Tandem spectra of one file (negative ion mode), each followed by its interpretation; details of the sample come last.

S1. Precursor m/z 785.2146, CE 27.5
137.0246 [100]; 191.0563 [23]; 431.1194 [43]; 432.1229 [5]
The ion is C34H41O21-.
Peak assignments: 137.0246 C7H5O3- | 191.0563 C7H11O6- | 431.1194 C18H23O12-

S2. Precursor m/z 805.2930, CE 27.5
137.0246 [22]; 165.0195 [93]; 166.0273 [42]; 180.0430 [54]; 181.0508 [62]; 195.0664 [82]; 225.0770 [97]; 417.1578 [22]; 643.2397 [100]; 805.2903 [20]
The ion is C39H49O18-. Likely class: Lignan glycosides.
Peak assignments: 137.0246 C7H5O3- | 165.0195 C8H5O4- | 166.0273 C8H6O4-• | 180.0430 C9H8O4-• | 181.0508 C9H9O4- | 195.0664 C10H11O4- | 225.0770 C11H13O5- | 643.2397 C33H39O13- | 805.2903 precursor

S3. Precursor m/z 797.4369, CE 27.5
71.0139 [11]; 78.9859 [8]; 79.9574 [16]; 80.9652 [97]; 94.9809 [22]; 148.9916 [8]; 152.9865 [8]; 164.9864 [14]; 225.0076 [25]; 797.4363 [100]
Unassigned.

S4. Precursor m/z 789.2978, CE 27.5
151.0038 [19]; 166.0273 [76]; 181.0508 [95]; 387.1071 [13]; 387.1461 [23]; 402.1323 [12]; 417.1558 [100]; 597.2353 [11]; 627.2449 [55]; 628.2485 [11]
Likely formula C39H50O17 ([M-H]-, ion C39H49O17-).
Peak assignments: 166.0273 C8H6O4-• | 181.0508 C9H9O4- | 387.1461 C21H23O7- | 402.1323 C21H22O8-• | 417.1558 C22H25O8- | 597.2353 C32H37O11- | 627.2449 C33H39O12-

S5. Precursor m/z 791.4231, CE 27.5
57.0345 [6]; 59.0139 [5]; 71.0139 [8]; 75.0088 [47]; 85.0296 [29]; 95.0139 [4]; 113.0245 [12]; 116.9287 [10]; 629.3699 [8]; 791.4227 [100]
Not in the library, but it fragments like Ilexoside xlviii (CC1(C)CCC2(C(=O)OC3OC(CO)C(O)C(O)C3O)CCC3(C)C(=CCC4C5(C)CCC(OC6OC(C(=O)O)C(O)C(O)C6O)C(C)(CO)C5CCC43C)C2C1) offset by -18.0106 = -H2O. That gives C42H63O14-. Reads as water lost: an anhydro form, or an in-source dehydration ion of the same compound. Treat the relationship as a lead only.
Peak assignments: 57.0345 C3H5O- | 59.0139 C2H3O2- | 71.0139 C3H3O2- | 75.0088 C2H3O3- | 85.0296 C4H5O2- | 95.0139 C5H3O2- | 113.0245 C5H5O3- | 629.3699 C36H53O9- | 791.4227 precursor

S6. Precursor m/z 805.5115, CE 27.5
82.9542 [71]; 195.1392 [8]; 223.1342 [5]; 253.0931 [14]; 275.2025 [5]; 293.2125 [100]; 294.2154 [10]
Unknown.

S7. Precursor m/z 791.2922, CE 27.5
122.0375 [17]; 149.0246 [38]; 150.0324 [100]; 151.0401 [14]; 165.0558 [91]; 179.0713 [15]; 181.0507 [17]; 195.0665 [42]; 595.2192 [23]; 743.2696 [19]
The ion is C42H47O15-.
Peak assignments: 122.0375 C7H6O2-• | 149.0246 C8H5O3- | 150.0324 C8H6O3-• | 151.0401 C8H7O3- | 165.0558 C9H9O3- | 179.0713 C10H11O3- | 181.0507 C9H9O4- | 195.0665 C10H11O4- | 595.2192 C32H35O11-

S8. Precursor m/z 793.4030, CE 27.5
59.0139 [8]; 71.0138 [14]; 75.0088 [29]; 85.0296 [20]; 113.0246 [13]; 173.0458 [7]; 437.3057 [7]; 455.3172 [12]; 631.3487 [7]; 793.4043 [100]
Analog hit: 1-O-[(2alpha,3beta,5xi,9xi)-3-(Hexopyranuronosyloxy)-2-hydroxy-28-oxoolean-12-en-28-yl]hexopyranose | CC1(C)CCC2(C(=O)OC3OC(CO)C(O)C(O)C3O)CCC3(C)C(=CCC4C5(C)CC(O)C(OC6OC(C(=O)O)C(O)C(O)C6O)C(C)(C)C5CCC43C)C2C1 | [M-H]- | delta -16.0313 | -CH4. Likely C41H62O15, observed as [M-H]-. The link is tentative.
Peak assignments: 59.0139 C2H3O2- | 71.0138 C3H3O2- | 75.0088 C2H3O3- | 85.0296 C4H5O2- | 113.0246 C5H5O3- | 455.3172 C29H43O4- | 631.3487 C35H51O10- | 793.4043 precursor

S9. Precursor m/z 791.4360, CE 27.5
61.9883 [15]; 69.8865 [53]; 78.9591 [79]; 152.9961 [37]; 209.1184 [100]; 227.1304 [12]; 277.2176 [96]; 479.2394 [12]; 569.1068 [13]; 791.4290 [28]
Unknown.

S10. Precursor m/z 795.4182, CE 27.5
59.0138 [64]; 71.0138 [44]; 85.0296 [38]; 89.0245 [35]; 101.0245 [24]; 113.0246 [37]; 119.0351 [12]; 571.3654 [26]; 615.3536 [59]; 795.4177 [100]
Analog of Zingibroside R1 (CC1(C)CCC2(C(=O)O)CCC3(C)C(=CCC4C5(C)CCC(OC6OC(C(=O)O)C(O)C(O)C6OC6OC(CO)C(O)C(O)C6O)C(C)(C)C5CCC43C)C2C1); mass difference +1.9793, +O -CH2. Formula C41H64O15, [M-H]-. The scaffold is a hypothesis.
Peak assignments: 59.0138 C2H3O2- | 71.0138 C3H3O2- | 85.0296 C4H5O2- | 89.0245 C3H5O3- | 101.0245 C4H5O3- | 113.0246 C5H5O3- | 119.0351 C4H7O4- | 571.3654 C34H51O7- | 615.3536 C35H51O9- | 795.4177 precursor

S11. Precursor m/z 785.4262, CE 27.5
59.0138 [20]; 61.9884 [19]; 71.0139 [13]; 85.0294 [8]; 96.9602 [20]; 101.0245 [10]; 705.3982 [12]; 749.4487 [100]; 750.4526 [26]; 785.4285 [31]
The ion is C41H66ClO12-.
Peak assignments: 59.0138 C2H3O2- | 71.0139 C3H3O2- | 85.0294 C4H5O2- | 101.0245 C4H5O3- | 705.3982 C36H62ClO11- loss of C5H4O | 749.4487 C41H65O12- loss of HCl | 785.4285 precursor

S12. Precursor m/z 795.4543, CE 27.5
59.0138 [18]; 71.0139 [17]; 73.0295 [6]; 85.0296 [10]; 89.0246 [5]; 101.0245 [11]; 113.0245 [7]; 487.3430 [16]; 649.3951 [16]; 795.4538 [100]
The ion is C42H67O14-. Likely class: Prenol lipids.
Peak assignments: 59.0138 C2H3O2- | 71.0139 C3H3O2- | 73.0295 C3H5O2- | 85.0296 C4H5O2- | 89.0246 C3H5O3- | 101.0245 C4H5O3- | 113.0245 C5H5O3- | 487.3430 C30H47O5- | 795.4538 precursor

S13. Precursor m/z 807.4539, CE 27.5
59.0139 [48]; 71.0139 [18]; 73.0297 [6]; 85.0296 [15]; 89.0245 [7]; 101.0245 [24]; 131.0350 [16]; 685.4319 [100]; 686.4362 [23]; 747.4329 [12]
The ion is C43H67O14-.
Peak assignments: 59.0139 C2H3O2- | 71.0139 C3H3O2- | 73.0297 C3H5O2- | 85.0296 C4H5O2- | 89.0245 C3H5O3- | 101.0245 C4H5O3- | 131.0350 C5H7O4- | 685.4319 C40H61O9- | 747.4329 C41H63O12- loss of C2H4O2

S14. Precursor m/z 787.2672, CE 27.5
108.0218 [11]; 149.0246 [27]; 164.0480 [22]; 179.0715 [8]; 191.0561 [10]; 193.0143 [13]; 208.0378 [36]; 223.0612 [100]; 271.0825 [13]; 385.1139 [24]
The ion is C35H47O20-.
Peak assignments: 108.0218 C6H4O2-• | 149.0246 C8H5O3- | 164.0480 C9H8O3-• | 179.0715 C10H11O3- | 191.0561 C7H11O6- | 193.0143 C9H5O5- | 208.0378 C10H8O5-• | 223.0612 C11H11O5- | 271.0825 C12H15O7- | 385.1139 C17H21O10-

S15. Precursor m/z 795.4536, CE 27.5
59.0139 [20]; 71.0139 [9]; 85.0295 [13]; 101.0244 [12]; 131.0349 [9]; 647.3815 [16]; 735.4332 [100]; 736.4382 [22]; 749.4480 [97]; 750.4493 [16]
The ion is C42H67O14-.
Peak assignments: 59.0139 C2H3O2- | 71.0139 C3H3O2- | 85.0295 C4H5O2- | 101.0244 C4H5O3- | 131.0349 C5H7O4- | 647.3815 C36H55O10- | 735.4332 C40H63O12- loss of C2H4O2 | 749.4480 C41H65O12- loss of CH2O2

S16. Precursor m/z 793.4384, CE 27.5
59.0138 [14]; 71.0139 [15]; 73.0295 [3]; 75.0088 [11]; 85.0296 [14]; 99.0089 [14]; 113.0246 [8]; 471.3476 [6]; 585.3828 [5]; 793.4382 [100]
The ion is C42H65O14-.
Peak assignments: 59.0138 C2H3O2- | 71.0139 C3H3O2- | 73.0295 C3H5O2- | 75.0088 C2H3O3- | 85.0296 C4H5O2- | 99.0089 C4H3O3- | 113.0246 C5H5O3- | 471.3476 C30H47O4- | 793.4382 precursor

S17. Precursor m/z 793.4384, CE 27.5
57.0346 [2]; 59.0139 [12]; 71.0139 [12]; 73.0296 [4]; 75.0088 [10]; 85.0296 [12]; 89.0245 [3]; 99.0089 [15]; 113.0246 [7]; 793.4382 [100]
The ion is C42H65O14-.
Peak assignments: 57.0346 C3H5O- | 59.0139 C2H3O2- | 71.0139 C3H3O2- | 73.0296 C3H5O2- | 75.0088 C2H3O3- | 85.0296 C4H5O2- | 89.0245 C3H5O3- | 99.0089 C4H3O3- | 113.0246 C5H5O3- | 793.4382 precursor

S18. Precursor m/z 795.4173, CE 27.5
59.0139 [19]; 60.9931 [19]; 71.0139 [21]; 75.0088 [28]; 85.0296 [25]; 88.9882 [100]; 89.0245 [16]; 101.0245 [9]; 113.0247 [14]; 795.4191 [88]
Likely formula C41H64O15 ([M-H]-, ion C41H63O15-).
Peak assignments: 59.0139 C2H3O2- | 60.9931 CHO3- | 71.0139 C3H3O2- | 75.0088 C2H3O3- | 85.0296 C4H5O2- | 88.9882 C2HO4- | 89.0245 C3H5O3- | 101.0245 C4H5O3- | 113.0247 C5H5O3- | 795.4191 precursor

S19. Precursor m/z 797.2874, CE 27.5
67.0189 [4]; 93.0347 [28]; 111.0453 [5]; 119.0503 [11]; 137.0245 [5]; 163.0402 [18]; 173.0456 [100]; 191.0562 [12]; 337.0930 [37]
No confident match or formula.

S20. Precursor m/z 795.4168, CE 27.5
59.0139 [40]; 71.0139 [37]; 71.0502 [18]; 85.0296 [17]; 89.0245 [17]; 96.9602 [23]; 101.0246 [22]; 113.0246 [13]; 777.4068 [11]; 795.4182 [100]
The ion is C41H63O15-.
Peak assignments: 59.0139 C2H3O2- | 71.0139 C3H3O2- | 71.0502 C4H7O- | 85.0296 C4H5O2- | 89.0245 C3H5O3- | 101.0246 C4H5O3- | 113.0246 C5H5O3- | 777.4068 C41H61O14- loss of H2O | 795.4182 precursor

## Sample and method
Species named by the depositors: Ilex latifolia
MS platform: Q Exactive
Data set: Reference metabolome of Ilex latifolia, several tissues, redundant spectra removed
